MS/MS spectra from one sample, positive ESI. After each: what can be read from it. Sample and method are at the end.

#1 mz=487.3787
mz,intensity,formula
331.2643,100,
313.2529,94,C22H33O+
159.1179,38,
147.1167,35,
173.1324,35,
145.0999,33,
201.1623,28,C15H21+
332.2678,28,
175.1464,28,
187.1484,26,C14H19+
171.1175,23,
189.1649,22,
213.1625,22,C16H21+
215.1803,21,
161.1314,21,
203.1791,19,C15H23+
314.2567,18,
295.2395,17,C22H31+
Identity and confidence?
C31H50O4, seen as [M+H]+: *OC(CCCCCC)CC(=O)O with * = one 22:5 acyl chain. Double-bond position and branching are not determined. It comes off at 354 s.

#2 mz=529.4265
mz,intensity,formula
265.2524,100,C18H33O+
247.2416,74,C18H31+
149.1322,36,C11H17+
248.2466,24,
163.1473,20,C12H19+
266.2568,17,
177.1633,13,C13H21+
165.1655,11,
181.1569,10,
205.1951,8,C15H25+
193.0808,7,
153.1272,6,C10H17O+
332.2650,6,
145.1029,5,
175.1540,5,
185.1303,5,
313.2496,5,
191.1835,4,
Annotation?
C34H56O4, seen as [M+H]+: *OC(CCCCCCCCC)CC(=O)O with * = one 22:5 acyl chain. Double-bond position and branching are not determined. It comes off at 396 s.

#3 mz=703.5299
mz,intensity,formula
355.2635,100,C24H35O2+
356.2669,23,
353.2482,11,
245.1523,9,C16H21O2+
355.0687,7,
145.1004,5,
247.1665,5,
331.2639,4,
357.2726,4,
337.2527,4,
213.1637,4,
259.1698,4,
227.1427,3,
161.1334,3,
354.2493,3,
299.0618,3,
319.2421,3,
356.0709,3,
Annotation?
The ion is C46H71O5+. Class: Steroids and steroid derivatives. (p = 0.96). It comes off at 360 s.

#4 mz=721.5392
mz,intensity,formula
355.2620,100,C24H35O2+
356.2661,24,
331.2629,22,C22H35O2+
145.1002,7,
245.1544,7,
227.1412,6,C16H19O+
147.1156,6,
213.1635,6,C16H21+
261.1812,5,
159.1158,5,
199.1459,5,
373.2721,5,C24H37O3+
173.1322,5,
332.2690,5,
161.1300,4,
357.2647,4,
337.2541,4,
223.1489,4,
Annotation?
The ion is C46H73O6+. Class: Steroids and steroid derivatives. (p = 0.93). It comes off at 363 s.

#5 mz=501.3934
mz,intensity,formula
331.2635,100,C22H35O2+
313.2523,59,C22H33O+
153.1263,52,C10H17O+
501.3913,38,C32H53O4+ (precursor)
332.2669,27,
161.1318,26,
147.1163,24,
159.1154,24,
201.1626,23,C15H21+
173.1324,22,
189.1628,21,C14H21+
215.1786,21,C16H23+
175.1474,21,C13H19+
295.2410,19,C22H31+
145.1003,18,
203.1792,18,C15H23+
314.2549,17,
149.1322,15,C11H17+
What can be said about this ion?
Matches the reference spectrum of FA 22:5 ester of 3-hydroxydecanoic acid: C32H52O4, ion [M+H]+. Belongs to fatty acid ester. It comes off at 366 s.

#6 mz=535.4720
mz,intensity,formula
263.2361,100,C18H31O+
245.2260,84,C18H29+
149.1323,52,C11H17+
175.1464,39,
163.1456,38,
219.2080,34,
147.1161,32,
161.1303,23,
532.4025,22,
237.2208,20,C16H29O+
165.1257,17,
181.1580,16,C12H21O+
153.1272,15,C10H17O+
167.1431,15,C11H19O+
246.2287,14,
238.2234,13,
151.1105,13,C10H15O+
171.1396,13,
Identity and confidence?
The ion is C34H63O4+. Class: Fatty Acyls. (p = 1.00). It comes off at 398 s.

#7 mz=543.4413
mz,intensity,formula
331.2639,100,
313.2529,72,C22H33O+
177.1642,33,
175.1471,28,C13H19+
161.1312,26,
543.4444,23,C35H59O4+ (precursor)
332.2653,22,
195.1736,20,C13H23O+
314.2559,20,
145.1010,20,
203.1782,19,C15H23+
159.1146,17,
149.1319,16,C11H17+
147.1170,16,
295.2416,14,C22H31+
201.1635,14,C15H21+
173.1316,13,
171.1157,11,
Annotation?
[M+H]+ of *OC(CCCCCCCCCC)CC(=O)O with * = one 22:5 acyl chain, C35H58O4; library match, given at the level the spectrum supports. Double-bond position and branching are not determined. It comes off at 406 s.

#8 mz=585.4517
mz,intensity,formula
327.2318,100,C22H31O2+
567.4407,95,C37H59O4+ loss of H2O
159.1166,93,
171.1163,85,
309.2221,75,
145.0999,71,
157.1016,62,
197.1314,56,C15H17+
169.1002,54,
568.4455,52,C37H60O4+•
199.1471,51,C15H19+
185.1310,51,
155.0842,49,C12H11+
215.1438,46,
187.1469,44,C14H19+
582.3852,44,
211.1478,41,C16H19+
173.1310,41,
Annotation?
The ion is C37H61O5+. (p = 0.99). It comes off at 345 s.

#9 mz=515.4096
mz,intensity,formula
331.2626,100,C22H35O2+
149.1322,62,C11H17+
313.2526,61,C22H33O+
167.1427,32,C11H19O+
161.1316,31,
332.2663,27,
147.1170,25,
515.4097,25,C33H55O4+ (precursor)
201.1635,24,C15H21+
175.1473,23,C13H19+
314.2547,23,
159.1174,21,
203.1786,21,C15H23+
189.1631,20,C14H21+
145.0995,18,
187.1479,16,C14H19+
173.1320,16,
295.2411,15,C22H31+
Identity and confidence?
Lipid *OC(CCCCCCCC)CC(=O)O with * = one 22:5 acyl chain (C33H54O4, [M+H]+), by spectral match. The chain is known only by its carbons and double bonds. It comes off at 380 s.

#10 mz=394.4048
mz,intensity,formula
394.4038,100,C26H52NO+ (precursor)
156.1368,13,C9H18NO+
184.1685,8,C11H22NO+
212.2008,7,C13H26NO+
268.2617,6,C17H34NO+
282.2787,6,C18H36NO+
240.2314,6,C15H30NO+
198.1792,5,
296.2964,5,
226.2113,5,
324.3266,5,
170.1541,5,C10H20NO+
310.3097,3,C20H40NO+ loss of C6H12
349.3434,3,
338.3416,3,C22H44NO+ loss of C4H8
311.3077,3,
331.3389,3,
149.1019,2,
What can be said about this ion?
Likely formula C26H51NO ([M+H]+, ion C26H52NO+). Class: Fatty Acyls. (p = 0.99). It comes off at 407 s.
Chance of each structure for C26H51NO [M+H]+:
  N-butyldocos-13-enamide, CCCCCCCCC=CCCCCCCCCCCCC(=O)NCCCC: 44%
  N-octyloctadec-9-enamide, CCCCCCCCC=CCCCCCCCC(=O)NCCCCCCCC: 6%
  something else: 50%

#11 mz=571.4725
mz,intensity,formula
313.2530,100,
145.0999,82,
571.4717,80,C37H63O4+ (precursor)
147.1160,72,
161.1316,63,
159.1165,60,
173.1315,59,
175.1480,56,C13H19+
553.4620,53,C37H61O3+ loss of H2O
149.1316,52,C11H17+
201.1638,48,C15H21+
187.1476,47,C14H19+
331.2623,43,C22H35O2+
185.1317,36,
215.1793,33,C16H23+
311.2359,33,C22H31O+
157.1007,33,
171.1155,32,
What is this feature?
[M+H]+ of *OCCCCCCCCCCCCCCC(=O)O with * = one 22:5 acyl chain, C37H62O4; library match, given at the level the spectrum supports. The chain is known only by its carbons and double bonds. It comes off at 412 s.

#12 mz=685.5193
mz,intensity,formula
355.2630,100,C24H35O2+
356.2679,24,
341.2108,16,C22H29O3+
357.2013,15,
359.2225,10,
245.1519,9,C16H21O2+
355.0703,9,
683.4561,8,
159.1168,8,
145.0989,8,
247.1681,8,C16H23O2+
273.1449,8,
203.1054,7,C13H15O2+
171.1163,7,
185.1338,7,
149.0960,6,C10H13O+
187.1120,6,C13H15O+
183.1145,6,
Annotation?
The ion is C46H69O4+. Another ion of the same compound would help confirm this. (p = 0.91). It comes off at 361 s.

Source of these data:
MS platform: maXis
Study design: Synthetic mixtures of acyl esters were made by esterification with fatty acids of different chain lengths and analysed by LC-MS/MS to create reference MS/MS spectra. These spectra support reverse metabolomics searches of public data. No biological comparison is designed.
Method: LC-MS/MS, maXis Q-ToF, positive mode
Run type: standard
Material: synthetic acyl ester mixture with fatty acid C22:5
Title: Synthetic mixtures of acyl esters
